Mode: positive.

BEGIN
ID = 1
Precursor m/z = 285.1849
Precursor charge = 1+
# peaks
<peak mz="93.071" i="5"/>
<peak mz="95.085" i="5"/> C7H11+
<peak mz="105.069" i="4"/> C8H9+
<peak mz="107.085" i="7"/> C8H11+
<peak mz="109.100" i="4"/> C8H13+
<peak mz="121.102" i="6"/>
<peak mz="128.061" i="6"/> C10H8+•
<peak mz="129.072" i="3"/>
<peak mz="131.085" i="6"/> C10H11+
<peak mz="133.089" i="3"/>
<peak mz="143.088" i="5"/>
<peak mz="145.101" i="13"/> C11H13+
<peak mz="147.117" i="5"/> C11H15+
<peak mz="155.085" i="7"/> C12H11+
<peak mz="157.100" i="4"/>
<peak mz="159.117" i="9"/> C12H15+
<peak mz="169.101" i="8"/> C13H13+
<peak mz="170.108" i="3"/> C13H14+•
<peak mz="177.089" i="7"/>
<peak mz="179.106" i="6"/> C11H15O2+
<peak mz="181.104" i="4"/>
<peak mz="183.114" i="9"/>
<peak mz="185.136" i="6"/>
<peak mz="191.108" i="7"/>
<peak mz="203.109" i="9"/>
<peak mz="211.148" i="8"/> C16H19+
<peak mz="217.124" i="4"/>
<peak mz="229.121" i="7"/> C15H17O2+
<peak mz="239.144" i="4"/> C17H19O+
<peak mz="239.178" i="18"/> C18H23+
<peak mz="240.186" i="4"/> C18H24+•
<peak mz="249.167" i="3"/>
<peak mz="257.152" i="6"/> C17H21O2+
<peak mz="267.173" i="6"/> C19H23O+
<peak mz="268.177" i="6"/>
<peak mz="285.183" i="100"/> C19H25O2+ precursor
END
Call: Composition C19H25O2+; not identified further. tR 202 s.

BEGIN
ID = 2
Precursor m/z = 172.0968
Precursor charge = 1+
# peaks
<peak mz="83.051" i="4"/>
<peak mz="83.086" i="13"/> C6H11+
<peak mz="126.091" i="67"/> C7H12NO+
<peak mz="172.096" i="100"/> C8H14NO3+ precursor
END
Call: Likely formula C8H13NO3 ([M+H]+, ion C8H14NO3+). Class: Carboxylic acids and derivatives. tR 146 s.
Ranked candidates for C8H13NO3 [M+H]+: 7% Levetiracetam acid, CCC(C(=O)O)N1CCCC1=O; 3% CC1(C)CC(=O)NC(C(=O)O)C1 (in silico); 90% something else

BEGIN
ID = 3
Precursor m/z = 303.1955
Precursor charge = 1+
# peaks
<peak mz="107.087" i="5"/>
<peak mz="109.101" i="6"/> C8H13+
<peak mz="119.084" i="5"/>
<peak mz="124.838" i="6"/>
<peak mz="131.086" i="12"/> C10H11+
<peak mz="139.074" i="7"/> C8H11O2+
<peak mz="143.084" i="12"/>
<peak mz="145.104" i="13"/>
<peak mz="147.117" i="9"/> C11H15+
<peak mz="149.099" i="7"/>
<peak mz="157.103" i="12"/>
<peak mz="159.118" i="9"/>
<peak mz="169.102" i="5"/> C13H13+
<peak mz="183.116" i="12"/> C14H15+
<peak mz="184.125" i="6"/>
<peak mz="197.081" i="5"/>
<peak mz="197.129" i="13"/>
<peak mz="201.136" i="7"/>
<peak mz="203.113" i="6"/>
<peak mz="203.145" i="5"/>
<peak mz="211.147" i="9"/> C16H19+
<peak mz="213.168" i="6"/>
<peak mz="219.068" i="5"/>
<peak mz="224.125" i="5"/>
<peak mz="239.130" i="8"/>
<peak mz="239.179" i="48"/> C18H23+
<peak mz="240.186" i="15"/> C18H24+•
<peak mz="254.128" i="5"/>
<peak mz="257.163" i="5"/>
<peak mz="257.189" i="10"/> C18H25O+
<peak mz="267.174" i="12"/> C19H23O+
<peak mz="268.181" i="6"/>
<peak mz="285.184" i="100"/> C19H25O2+
<peak mz="286.185" i="18"/>
<peak mz="301.206" i="6"/>
<peak mz="303.197" i="57"/> C19H27O3+ precursor
END
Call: Composition C19H27O3+; not identified further. tR 202 s.

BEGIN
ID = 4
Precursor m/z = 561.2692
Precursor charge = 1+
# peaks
<peak mz="133.101" i="11"/> C10H13+
<peak mz="149.096" i="8"/> C10H13O+
<peak mz="161.095" i="6"/> C11H13O+
<peak mz="223.115" i="6"/>
<peak mz="235.144" i="5"/>
<peak mz="247.149" i="6"/> C19H19+
<peak mz="265.159" i="6"/> C19H21O+
<peak mz="275.142" i="6"/> C20H19O+
<peak mz="277.162" i="8"/>
<peak mz="279.172" i="7"/>
<peak mz="281.142" i="9"/>
<peak mz="293.155" i="7"/> C20H21O2+
<peak mz="317.189" i="11"/> C23H25O+
<peak mz="319.206" i="8"/> C23H27O+
<peak mz="321.187" i="6"/>
<peak mz="323.159" i="10"/>
<peak mz="335.201" i="18"/> C23H27O2+
<peak mz="337.209" i="6"/>
<peak mz="345.182" i="6"/>
<peak mz="353.212" i="8"/> C23H29O3+
<peak mz="363.195" i="37"/> C24H27O3+
<peak mz="364.199" i="12"/>
<peak mz="365.164" i="8"/>
<peak mz="381.206" i="49"/> C24H29O4+
<peak mz="382.208" i="14"/>
<peak mz="399.214" i="12"/> C24H31O5+
<peak mz="423.216" i="45"/> C26H31O5+
<peak mz="424.221" i="13"/>
<peak mz="441.226" i="100"/> C26H33O6+
<peak mz="442.230" i="27"/>
<peak mz="459.241" i="14"/>
<peak mz="483.238" i="66"/> C28H35O7+
<peak mz="484.239" i="16"/>
<peak mz="501.248" i="35"/> C28H37O8+
<peak mz="502.255" i="16"/> C28H38O8+•
<peak mz="561.270" i="25"/> C30H41O10+ precursor
END
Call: Likely formula C30H40O10 ([M+H]+, ion C30H41O10+). tR 308 s.
Ranked candidates for C30H40O10 [M+H]+: 12% Citreohybridone K, COC(=O)C12C3OC4(C=C(C)C1(C)C(OC(C)=O)C3(C)O)C13CCC(OC(C)=O)C(C)(C)C1C(CC42C)OC3=O; 4% Citreohybridone J, COC(=O)C12C(O)C3(C)OC(C)(C=C4C56CCC(OC(C)=O)C(C)(C)C5C(CC41C)OC6=O)C2(C)C3OC(C)=O; 3% Penisimplicin A, C=C1CC2C3(C)CCC(=O)C(C)(C)C3C(OC(C)=O)C(OC(C)=O)C2(C)C2C(=O)OC(C)(C(=O)OC)C(=O)C12C; 81% something else

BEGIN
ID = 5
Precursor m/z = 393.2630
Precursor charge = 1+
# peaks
<peak mz="86.095" i="8"/>
<peak mz="93.067" i="8"/>
<peak mz="109.102" i="8"/>
<peak mz="115.082" i="12"/>
<peak mz="118.913" i="7"/>
<peak mz="123.117" i="19"/> C9H15+
<peak mz="124.118" i="6"/>
<peak mz="133.102" i="8"/>
<peak mz="135.123" i="13"/>
<peak mz="141.090" i="8"/> C8H13O2+
<peak mz="151.112" i="7"/>
<peak mz="162.132" i="8"/>
<peak mz="165.090" i="8"/> C10H13O2+
<peak mz="167.105" i="10"/>
<peak mz="173.137" i="7"/>
<peak mz="195.143" i="9"/>
<peak mz="203.179" i="7"/> C15H23+
<peak mz="207.137" i="33"/> C13H19O2+
<peak mz="221.153" i="12"/> C14H21O2+
<peak mz="240.984" i="8"/>
<peak mz="241.079" i="9"/>
<peak mz="251.187" i="8"/>
<peak mz="253.154" i="7"/>
<peak mz="271.118" i="6"/>
<peak mz="280.904" i="8"/>
<peak mz="310.084" i="8"/>
<peak mz="333.148" i="7"/>
<peak mz="339.231" i="7"/> C23H31O2+
<peak mz="340.233" i="8"/>
<peak mz="347.253" i="8"/>
<peak mz="351.126" i="13"/>
<peak mz="353.175" i="12"/>
<peak mz="375.253" i="100"/> C23H35O4+
<peak mz="376.257" i="21"/>
<peak mz="380.186" i="7"/>
<peak mz="391.155" i="17"/>
END
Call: Composition C23H37O5+; not identified further. tR 314 s.

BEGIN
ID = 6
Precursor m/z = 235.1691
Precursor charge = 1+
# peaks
<peak mz="111.079" i="1"/>
<peak mz="115.062" i="1"/>
<peak mz="123.116" i="1"/> C9H15+
<peak mz="157.098" i="1"/>
<peak mz="164.075" i="1"/>
<peak mz="179.107" i="12"/> C11H15O2+
<peak mz="180.109" i="1"/>
<peak mz="207.125" i="1"/>
<peak mz="229.152" i="1"/>
<peak mz="235.169" i="100"/> C15H23O2+ precursor
END
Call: Composition C15H23O2+; not identified further. tR 357 s.

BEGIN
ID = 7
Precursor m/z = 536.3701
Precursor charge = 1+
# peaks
<peak mz="85.101" i="12"/> C6H13+
<peak mz="87.045" i="10"/> C4H7O2+
<peak mz="89.060" i="19"/>
<peak mz="103.040" i="8"/> C4H7O3+
<peak mz="104.106" i="27"/> C5H14NO+
<peak mz="118.061" i="4"/>
<peak mz="121.066" i="7"/>
<peak mz="125.000" i="7"/> C2H6O4P+
<peak mz="132.866" i="4"/>
<peak mz="133.090" i="9"/>
<peak mz="147.084" i="6"/>
<peak mz="165.090" i="12"/> C10H13O2+
<peak mz="175.102" i="5"/>
<peak mz="175.152" i="5"/>
<peak mz="177.112" i="13"/>
<peak mz="184.012" i="4"/>
<peak mz="184.073" i="100"/> C5H15NO4P+
<peak mz="185.080" i="16"/> C9H13O4+
<peak mz="209.116" i="4"/> C12H17O3+
<peak mz="235.120" i="4"/>
<peak mz="254.152" i="4"/>
<peak mz="289.185" i="6"/>
<peak mz="291.234" i="10"/>
<peak mz="336.243" i="6"/>
<peak mz="354.306" i="4"/>
<peak mz="379.185" i="4"/>
<peak mz="451.225" i="4"/>
<peak mz="464.249" i="5"/>
<peak mz="518.369" i="6"/>
<peak mz="533.361" i="10"/>
<peak mz="533.834" i="10"/>
<peak mz="534.301" i="8"/>
<peak mz="534.335" i="15"/>
<peak mz="534.397" i="7"/>
<peak mz="534.829" i="11"/>
<peak mz="536.371" i="87"/> C27H55NO7P+ precursor
END
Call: Fragments are those of a lysophosphatidylcholine. Mass fits LPC 19:1, C27H54NO7P, as [M+H]+. tR 382 s.

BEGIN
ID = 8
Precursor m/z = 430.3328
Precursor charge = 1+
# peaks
<peak mz="81.075" i="5"/>
<peak mz="85.099" i="5"/>
<peak mz="107.087" i="5"/>
<peak mz="111.079" i="5"/>
<peak mz="120.080" i="93"/> C8H10N+
<peak mz="121.085" i="7"/>
<peak mz="121.103" i="4"/>
<peak mz="135.082" i="5"/>
<peak mz="146.082" i="5"/> C6H12NO3+
<peak mz="166.085" i="100"/> C9H12NO2+
<peak mz="167.086" i="14"/>
<peak mz="185.154" i="6"/> C11H21O2+
<peak mz="186.140" i="5"/>
<peak mz="191.144" i="4"/>
<peak mz="207.181" i="6"/>
<peak mz="208.185" i="4"/>
<peak mz="220.174" i="4"/>
<peak mz="228.995" i="4"/>
<peak mz="248.250" i="5"/>
<peak mz="310.303" i="5"/>
<peak mz="355.293" i="7"/>
<peak mz="356.301" i="5"/>
<peak mz="384.332" i="5"/>
<peak mz="412.320" i="6"/> C27H42NO2+
<peak mz="416.202" i="5"/>
<peak mz="427.312" i="5"/>
<peak mz="428.307" i="10"/>
<peak mz="428.341" i="7"/>
<peak mz="428.383" i="8"/>
<peak mz="430.336" i="24"/>
END
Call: Composition C27H44NO3+; not identified further. tR 461 s.

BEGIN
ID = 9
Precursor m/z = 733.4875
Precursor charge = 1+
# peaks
<peak mz="87.046" i="8"/>
<peak mz="89.060" i="11"/>
<peak mz="127.039" i="15"/> C6H7O3+
<peak mz="131.084" i="7"/> C10H11+
<peak mz="144.096" i="5"/>
<peak mz="157.108" i="4"/>
<peak mz="162.138" i="5"/>
<peak mz="173.044" i="10"/> C7H9O5+
<peak mz="180.005" i="6"/>
<peak mz="184.070" i="12"/>
<peak mz="185.130" i="9"/>
<peak mz="187.059" i="100"/> C8H11O5+
<peak mz="188.065" i="11"/>
<peak mz="189.064" i="5"/>
<peak mz="190.160" i="7"/>
<peak mz="201.172" i="5"/>
<peak mz="203.180" i="5"/>
<peak mz="204.926" i="5"/>
<peak mz="213.167" i="7"/>
<peak mz="245.161" i="4"/>
<peak mz="270.179" i="6"/>
<peak mz="333.192" i="8"/> C16H29O7+
<peak mz="333.264" i="5"/> C18H37O5+
<peak mz="349.107" i="11"/> C21H17O5+
<peak mz="355.264" i="6"/> C24H35O2+
<peak mz="393.221" i="7"/> C29H29O+
<peak mz="415.289" i="9"/>
<peak mz="481.259" i="5"/>
<peak mz="491.340" i="9"/>
<peak mz="557.415" i="6"/>
<peak mz="663.316" i="5"/>
<peak mz="673.408" i="5"/>
<peak mz="677.308" i="7"/>
<peak mz="722.434" i="5"/>
<peak mz="729.833" i="5"/>
<peak mz="731.451" i="10"/>
END
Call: Composition C42H69O10+; not identified further. tR 404 s.

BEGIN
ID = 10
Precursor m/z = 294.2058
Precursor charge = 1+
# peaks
<peak mz="109.105" i="13"/>
<peak mz="121.101" i="7"/> C9H13+
<peak mz="125.079" i="10"/>
<peak mz="135.079" i="7"/>
<peak mz="141.071" i="7"/>
<peak mz="149.087" i="6"/>
<peak mz="160.094" i="8"/>
<peak mz="161.065" i="5"/>
<peak mz="161.096" i="63"/> C11H13O+
<peak mz="162.098" i="6"/>
<peak mz="165.054" i="13"/> C9H9O3+
<peak mz="174.116" i="9"/>
<peak mz="175.111" i="5"/> C12H15O+
<peak mz="179.107" i="15"/> C11H15O2+
<peak mz="199.144" i="7"/>
<peak mz="203.110" i="51"/>
<peak mz="204.092" i="6"/>
<peak mz="207.151" i="8"/>
<peak mz="211.133" i="9"/> C12H19O3+
<peak mz="217.202" i="12"/>
<peak mz="221.118" i="100"/> C13H17O3+
<peak mz="221.218" i="4"/>
<peak mz="222.119" i="29"/>
<peak mz="235.158" i="8"/>
<peak mz="277.188" i="18"/>
<peak mz="278.184" i="6"/>
<peak mz="294.209" i="25"/> C17H28NO3+ precursor
END
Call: Composition C17H28NO3+; not identified further. tR 359 s.

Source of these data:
Source: Homo sapiens
MS platform: maXis impact HD
Study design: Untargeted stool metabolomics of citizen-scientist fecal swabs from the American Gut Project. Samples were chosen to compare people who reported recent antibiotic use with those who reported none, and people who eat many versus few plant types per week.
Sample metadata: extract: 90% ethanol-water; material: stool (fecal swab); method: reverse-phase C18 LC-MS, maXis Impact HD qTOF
Project: American Gut Phase 1 - Metabolomics
Accession: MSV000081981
